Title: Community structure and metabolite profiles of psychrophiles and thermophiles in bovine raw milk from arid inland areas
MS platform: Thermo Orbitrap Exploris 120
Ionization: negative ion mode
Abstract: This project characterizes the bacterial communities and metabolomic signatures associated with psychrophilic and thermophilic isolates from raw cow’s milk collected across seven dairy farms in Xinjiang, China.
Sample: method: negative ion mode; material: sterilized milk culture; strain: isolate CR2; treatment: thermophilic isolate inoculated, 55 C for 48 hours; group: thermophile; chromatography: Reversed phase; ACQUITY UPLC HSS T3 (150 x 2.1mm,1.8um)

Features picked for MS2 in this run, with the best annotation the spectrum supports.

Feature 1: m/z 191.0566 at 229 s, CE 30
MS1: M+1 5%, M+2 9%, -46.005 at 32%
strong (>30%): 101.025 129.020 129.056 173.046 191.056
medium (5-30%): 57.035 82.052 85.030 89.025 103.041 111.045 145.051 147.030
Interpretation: Ion formula C7H11O6-; adduct and structure open. Estimated probability 1.00.
Peak formulas, by exact mass: 191.056 = precursor | 173.046 = C7H9O5- loss of H2O | 147.030 = C5H7O5- loss of C2H4O | 145.051 = C6H9O4- loss of CH2O2 | 129.056 = C6H9O3- loss of CH2O3 | 129.020 = C5H5O4- loss of C2H6O2 | 111.045 = C6H7O2- loss of CH4O4 | 103.041 = C4H7O3- loss of C3H4O3 | 101.025 = C4H5O3- loss of C3H6O3 | 89.025 = C3H5O3- loss of C4H6O3 | 85.030 = C4H5O2- loss of C3H6O4 | 57.035 = C3H5O- loss of C4H6O5

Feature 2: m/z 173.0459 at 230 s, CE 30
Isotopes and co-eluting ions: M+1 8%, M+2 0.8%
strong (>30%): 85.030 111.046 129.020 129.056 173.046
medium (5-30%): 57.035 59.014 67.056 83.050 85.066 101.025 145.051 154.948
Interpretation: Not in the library, but it fragments like 3-Hydroxyglutaric acid (O=C(O)CC(O)CC(=O)O) offset by +26.0157 = +C2H2. 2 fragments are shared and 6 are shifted. That gives C7H10O5 ([M-H]-). The formula is firmer than the structure. Possibly an in-source product of 1.
Peak formulas, by exact mass: 173.046 = precursor | 129.056 = C6H9O3- loss of CO2 | 129.020 = C5H5O4- loss of C2H4O | 111.046 = C6H7O2- loss of CH2O3 | 101.025 = C4H5O3- loss of C3H4O2 | 85.030 = C4H5O2- loss of C3H4O3 | 83.050 = C5H7O- loss of C2H2O4 | 67.056 = C5H7- loss of C2H2O5 | 59.014 = C2H3O2- loss of C5H6O3 | 57.035 = C3H5O- loss of C4H4O4

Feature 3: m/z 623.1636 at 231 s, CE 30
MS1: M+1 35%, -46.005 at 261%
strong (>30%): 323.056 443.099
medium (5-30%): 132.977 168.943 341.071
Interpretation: Ion formula C28H31O16-; adduct and structure open. Class: Flavonoids. Estimated probability 1.00.
Peak formulas, by exact mass: 443.099 = C22H19O10- loss of C6H12O6 | 323.056 = C18H11O6-

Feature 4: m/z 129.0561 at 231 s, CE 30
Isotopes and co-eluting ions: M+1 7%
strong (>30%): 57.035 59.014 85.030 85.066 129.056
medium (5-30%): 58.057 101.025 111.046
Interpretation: Ion formula C6H9O3-; adduct and structure open. Estimated probability 1.00.
Peak formulas, by exact mass: 129.056 = precursor | 111.046 = C6H7O2- loss of H2O | 101.025 = C4H5O3- loss of C2H4 | 85.066 = C5H9O- loss of CO2 | 85.030 = C4H5O2- loss of C2H4O | 59.014 = C2H3O2- loss of C4H6O | 57.035 = C3H5O- loss of C3H4O2

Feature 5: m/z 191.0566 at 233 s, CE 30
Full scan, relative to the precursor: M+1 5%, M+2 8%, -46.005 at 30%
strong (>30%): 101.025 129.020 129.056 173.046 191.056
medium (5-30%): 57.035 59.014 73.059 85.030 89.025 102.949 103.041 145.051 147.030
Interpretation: Ion formula C7H11O6-; adduct and structure open. Estimated probability 1.00.
Peak formulas, by exact mass: 191.056 = precursor | 173.046 = C7H9O5- loss of H2O | 147.030 = C5H7O5- loss of C2H4O | 145.051 = C6H9O4- loss of CH2O2 | 129.056 = C6H9O3- loss of CH2O3 | 129.020 = C5H5O4- loss of C2H6O2 | 103.041 = C4H7O3- loss of C3H4O3 | 101.025 = C4H5O3- loss of C3H6O3 | 89.025 = C3H5O3- loss of C4H6O3 | 85.030 = C4H5O2- loss of C3H6O4 | 59.014 = C2H3O2- loss of C5H8O4 | 57.035 = C3H5O- loss of C4H6O5

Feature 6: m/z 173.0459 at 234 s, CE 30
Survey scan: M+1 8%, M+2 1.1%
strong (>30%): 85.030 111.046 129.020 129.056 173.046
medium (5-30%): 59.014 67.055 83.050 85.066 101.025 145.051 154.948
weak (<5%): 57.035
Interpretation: Ion formula C7H9O5-; adduct and structure open. Estimated probability 1.00.
Peak formulas, by exact mass: 173.046 = precursor | 145.051 = C6H9O4- loss of CO | 129.056 = C6H9O3- loss of CO2 | 129.020 = C5H5O4- loss of C2H4O | 111.046 = C6H7O2- loss of CH2O3 | 101.025 = C4H5O3- loss of C3H4O2 | 85.066 = C5H9O- loss of C2O4 | 85.030 = C4H5O2- loss of C3H4O3 | 83.050 = C5H7O- loss of C2H2O4 | 67.055 = C5H7- loss of C2H2O5 | 59.014 = C2H3O2- loss of C5H6O3 | 57.035 = C3H5O- loss of C4H4O4

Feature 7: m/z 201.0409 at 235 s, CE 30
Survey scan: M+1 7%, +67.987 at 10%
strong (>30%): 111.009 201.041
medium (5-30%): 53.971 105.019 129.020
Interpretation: Ion formula C8H9O6-; adduct and structure open. Estimated probability 0.98.
Peak formulas, by exact mass: 201.041 = precursor | 129.020 = C5H5O4- loss of C3H4O2 | 111.009 = C5H3O3- loss of C3H6O3 | 105.019 = C3H5O4- loss of C5H4O2
Possible structures for C8H10O6 [M-H]- (probability): 6,9-dihydroxy-2,3,6,9-tetrahydro-1,4-dioxecine-5,10-dione, O=C1OCCOC(=O)C(O)C=CC1O, p=0.24 | 2-[2-(2-ethoxy-2-oxoethyl)-3-oxooxiran-2-yl]acetic acid, CCOC(=O)CC1(CC(=O)O)OC1=O, p=0.05 | other, p=0.71

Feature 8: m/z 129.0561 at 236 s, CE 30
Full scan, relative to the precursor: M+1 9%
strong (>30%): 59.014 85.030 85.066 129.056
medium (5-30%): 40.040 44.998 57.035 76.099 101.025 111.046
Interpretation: Ion formula C6H9O3-; adduct and structure open. Estimated probability 1.00.
Peak formulas, by exact mass: 129.056 = precursor | 111.046 = C6H7O2- loss of H2O | 101.025 = C4H5O3- loss of C2H4 | 85.066 = C5H9O- loss of CO2 | 85.030 = C4H5O2- loss of C2H4O | 59.014 = C2H3O2- loss of C4H6O | 57.035 = C3H5O- loss of C3H4O2 | 44.998 = CHO2- loss of C5H8O

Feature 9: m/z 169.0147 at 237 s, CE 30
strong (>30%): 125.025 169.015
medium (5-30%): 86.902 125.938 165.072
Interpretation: C7H5O5-; most likely C7H6O5 as [M-H]-. No structure assigned. Estimated probability 0.94.
Peak formulas, by exact mass: 169.015 = precursor | 125.025 = C6H5O3- loss of CO2
Possible structures for C7H6O5 [M-H]- (probability): Phloroglucinol carboxylic acid, O=C(O)c1c(O)cc(O)cc1O, p=0.30 | Gallic acid, O=C(O)c1cc(O)c(O)c(O)c1, p=0.14 | 5-hydroxy-2-methyl-4-oxopyran-3-carboxylic acid, Cc1occ(O)c(=O)c1C(=O)O, p=0.04 | other, p=0.52

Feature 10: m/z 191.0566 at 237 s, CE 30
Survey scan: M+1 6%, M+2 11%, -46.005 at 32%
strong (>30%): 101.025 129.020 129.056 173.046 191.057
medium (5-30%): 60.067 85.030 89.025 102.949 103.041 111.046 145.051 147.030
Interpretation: Ion formula C7H11O6-; adduct and structure open. Estimated probability 1.00.
Peak formulas, by exact mass: 191.057 = precursor | 173.046 = C7H9O5- loss of H2O | 147.030 = C5H7O5- loss of C2H4O | 145.051 = C6H9O4- loss of CH2O2 | 129.056 = C6H9O3- loss of CH2O3 | 129.020 = C5H5O4- loss of C2H6O2 | 111.046 = C6H7O2- loss of CH4O4 | 103.041 = C4H7O3- loss of C3H4O3 | 101.025 = C4H5O3- loss of C3H6O3 | 89.025 = C3H5O3- loss of C4H6O3 | 85.030 = C4H5O2- loss of C3H6O4

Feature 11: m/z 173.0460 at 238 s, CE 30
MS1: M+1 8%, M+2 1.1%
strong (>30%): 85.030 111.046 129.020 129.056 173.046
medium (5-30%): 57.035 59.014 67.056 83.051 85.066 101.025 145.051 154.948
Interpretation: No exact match. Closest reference: 3-Hydroxyglutaric acid, O=C(O)CC(O)CC(=O)O ([M-H]- 147.0299), shifted by +26.0157 (+C2H2). 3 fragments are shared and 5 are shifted. Likely C7H10O5, observed as [M-H]-. The scaffold is a hypothesis. Co-elutes with 10, which gives this ion as a fragment: possibly formed in the source.
Peak formulas, by exact mass: 173.046 = precursor | 129.056 = C6H9O3- loss of CO2 | 129.020 = C5H5O4- loss of C2H4O | 111.046 = C6H7O2- loss of CH2O3 | 101.025 = C4H5O3- loss of C3H4O2 | 85.066 = C5H9O- loss of C2O4 | 85.030 = C4H5O2- loss of C3H4O3 | 83.051 = C5H7O- loss of C2H2O4 | 67.056 = C5H7- loss of C2H2O5 | 59.014 = C2H3O2- loss of C5H6O3 | 57.035 = C3H5O- loss of C4H4O4

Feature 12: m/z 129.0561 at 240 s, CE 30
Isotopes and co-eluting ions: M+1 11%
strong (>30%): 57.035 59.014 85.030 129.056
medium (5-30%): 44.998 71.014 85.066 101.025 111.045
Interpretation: Ion formula C6H9O3-; adduct and structure open. Estimated probability 1.00.
Peak formulas, by exact mass: 129.056 = precursor | 111.045 = C6H7O2- loss of H2O | 101.025 = C4H5O3- loss of C2H4 | 85.066 = C5H9O- loss of CO2 | 85.030 = C4H5O2- loss of C2H4O | 71.014 = C3H3O2- loss of C3H6O | 59.014 = C2H3O2- loss of C4H6O | 57.035 = C3H5O- loss of C3H4O2 | 44.998 = CHO2- loss of C5H8O
